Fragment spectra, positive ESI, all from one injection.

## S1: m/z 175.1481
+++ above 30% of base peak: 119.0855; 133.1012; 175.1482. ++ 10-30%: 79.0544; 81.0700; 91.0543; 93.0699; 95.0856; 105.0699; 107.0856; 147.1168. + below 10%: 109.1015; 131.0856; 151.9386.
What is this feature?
Composition C13H19+; not identified further. May be an in-source fragment. RT = 10.5 min

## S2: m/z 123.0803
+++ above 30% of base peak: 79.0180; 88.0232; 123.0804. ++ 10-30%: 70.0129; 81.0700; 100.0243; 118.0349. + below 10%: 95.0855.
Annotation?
Ion C8H11O+, likely [M+H]+ of C8H10O; structure open. RT = 10.5 min

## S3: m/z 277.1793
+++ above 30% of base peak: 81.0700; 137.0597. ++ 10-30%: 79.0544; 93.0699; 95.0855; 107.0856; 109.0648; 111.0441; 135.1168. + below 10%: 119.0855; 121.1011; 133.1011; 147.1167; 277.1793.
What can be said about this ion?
Composition C17H25O3+; not identified further. RT = 10.7 min

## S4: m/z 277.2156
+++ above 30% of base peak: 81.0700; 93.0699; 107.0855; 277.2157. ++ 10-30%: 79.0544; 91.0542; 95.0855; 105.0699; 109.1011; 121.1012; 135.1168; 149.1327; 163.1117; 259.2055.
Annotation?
Composition C18H29O2+; not identified further. RT = 10.6 min

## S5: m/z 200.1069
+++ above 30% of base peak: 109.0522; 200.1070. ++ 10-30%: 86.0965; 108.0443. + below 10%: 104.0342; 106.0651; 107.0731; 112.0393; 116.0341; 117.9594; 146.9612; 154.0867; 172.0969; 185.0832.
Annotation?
Ion C13H14NO+, likely [M+H]+ of C13H13NO; structure open. Class: Benzene and substituted derivatives. RT = 10.8 min

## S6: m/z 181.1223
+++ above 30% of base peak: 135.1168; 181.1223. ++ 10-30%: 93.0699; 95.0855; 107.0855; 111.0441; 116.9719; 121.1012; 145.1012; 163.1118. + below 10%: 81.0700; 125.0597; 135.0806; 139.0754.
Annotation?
Ion C11H17O2+, likely [M+H]+ of C11H16O2; structure open. RT = 10.5 min

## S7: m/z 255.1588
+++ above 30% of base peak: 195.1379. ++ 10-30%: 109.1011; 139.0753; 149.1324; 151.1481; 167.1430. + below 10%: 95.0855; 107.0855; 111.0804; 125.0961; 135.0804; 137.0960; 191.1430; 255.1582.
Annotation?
Composition C14H23O4+; not identified further. RT = 10.7 min

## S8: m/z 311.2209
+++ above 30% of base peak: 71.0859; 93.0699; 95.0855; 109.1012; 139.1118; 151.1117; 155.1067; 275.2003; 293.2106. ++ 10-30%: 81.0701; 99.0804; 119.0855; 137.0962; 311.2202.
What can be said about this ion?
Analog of FA 18:3;O; mass difference +15.9949, +O. So [M+H]+ of C18H30O4. Treat the relationship as a lead only. RT = 10.5 min

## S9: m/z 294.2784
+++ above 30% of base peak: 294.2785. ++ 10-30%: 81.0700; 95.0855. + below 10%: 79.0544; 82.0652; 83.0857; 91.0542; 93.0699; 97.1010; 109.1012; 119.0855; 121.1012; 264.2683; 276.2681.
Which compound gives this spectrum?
Composition C19H36NO+; not identified further. RT = 10.1 min

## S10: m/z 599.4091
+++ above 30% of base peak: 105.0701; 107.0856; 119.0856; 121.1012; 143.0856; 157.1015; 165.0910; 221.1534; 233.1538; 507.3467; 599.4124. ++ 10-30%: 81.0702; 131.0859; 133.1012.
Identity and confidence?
Composition C40H55O4+; not identified further. Class: Prenol lipids. RT = 10.4 min

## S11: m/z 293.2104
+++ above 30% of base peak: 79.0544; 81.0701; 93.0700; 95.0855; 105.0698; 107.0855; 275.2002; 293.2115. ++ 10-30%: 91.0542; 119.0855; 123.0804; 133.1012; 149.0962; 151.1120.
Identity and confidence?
Composition C18H29O3+; not identified further. Class: Fatty Acyls. RT = 10.4 min

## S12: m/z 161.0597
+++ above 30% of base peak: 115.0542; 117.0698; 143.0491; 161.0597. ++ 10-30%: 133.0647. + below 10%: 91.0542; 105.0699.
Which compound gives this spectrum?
Ion C10H9O2+, likely [M+H]+ of C10H8O2; structure open. RT = 10.0 min

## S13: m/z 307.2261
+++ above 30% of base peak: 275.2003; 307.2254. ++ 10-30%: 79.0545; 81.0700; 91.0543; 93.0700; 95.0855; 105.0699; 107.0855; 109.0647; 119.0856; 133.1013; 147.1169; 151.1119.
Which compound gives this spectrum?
Composition C19H31O3+; not identified further. RT = 10.4 min

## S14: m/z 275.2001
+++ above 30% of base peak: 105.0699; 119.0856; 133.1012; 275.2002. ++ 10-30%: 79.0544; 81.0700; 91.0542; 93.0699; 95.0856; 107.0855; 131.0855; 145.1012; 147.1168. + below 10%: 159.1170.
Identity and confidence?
Composition C18H27O2+; not identified further. Class: Fatty Acyls. RT = 10.3 min

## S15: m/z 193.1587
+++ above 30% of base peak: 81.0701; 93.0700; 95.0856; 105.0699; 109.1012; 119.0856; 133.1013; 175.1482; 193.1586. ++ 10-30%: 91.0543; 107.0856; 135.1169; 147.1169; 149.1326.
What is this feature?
Composition C13H21O+; not identified further. May be an in-source fragment. RT = 10.5 min

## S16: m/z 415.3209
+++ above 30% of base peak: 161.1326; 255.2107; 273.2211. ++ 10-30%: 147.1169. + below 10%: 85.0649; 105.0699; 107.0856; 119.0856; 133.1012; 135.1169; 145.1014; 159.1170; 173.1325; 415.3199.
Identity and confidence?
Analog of Tigogenin (CC1CCC2(OC1)OC1CC3C4CCC5CC(O)CCC5(C)C4CCC3(C)C1C2C); mass difference -2.0157, -H2. Formula C27H42O3, [M+H]+. Reads as two fewer hydrogens (one more ring or double bond). The link is tentative. RT = 10.2 min

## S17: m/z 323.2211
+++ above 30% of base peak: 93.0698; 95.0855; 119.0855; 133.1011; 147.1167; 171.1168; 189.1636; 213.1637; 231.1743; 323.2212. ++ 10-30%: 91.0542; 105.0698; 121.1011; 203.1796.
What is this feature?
Composition C19H31O4+; not identified further. RT = 10.8 min

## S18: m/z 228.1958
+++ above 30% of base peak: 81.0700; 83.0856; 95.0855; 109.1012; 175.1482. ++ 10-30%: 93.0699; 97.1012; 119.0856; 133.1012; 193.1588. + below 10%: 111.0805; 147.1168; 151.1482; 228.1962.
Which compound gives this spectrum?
Composition C13H26NO2+; not identified further. Class: Fatty Acyls. RT = 10.5 min

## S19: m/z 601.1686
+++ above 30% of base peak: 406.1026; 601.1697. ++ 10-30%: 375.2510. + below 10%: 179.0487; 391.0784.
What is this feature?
No confident match or formula. RT = 10.2 min

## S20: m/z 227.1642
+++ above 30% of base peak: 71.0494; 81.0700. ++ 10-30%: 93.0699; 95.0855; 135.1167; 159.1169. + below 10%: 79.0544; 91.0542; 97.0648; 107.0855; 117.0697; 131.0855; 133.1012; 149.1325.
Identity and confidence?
Composition C13H23O3+; not identified further. RT = 10.6 min

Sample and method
Sample origin: Solanum lycopersicum
Instrument: Q Exactive
Study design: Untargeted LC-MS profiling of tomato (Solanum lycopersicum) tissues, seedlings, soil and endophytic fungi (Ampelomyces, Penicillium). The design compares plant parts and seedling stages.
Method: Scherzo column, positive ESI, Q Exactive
Extract: methanol-water (1:1)
Time: 2 days post planting
Material: Seedling
Study: Tomato Endophyte Positive Mode
MassIVE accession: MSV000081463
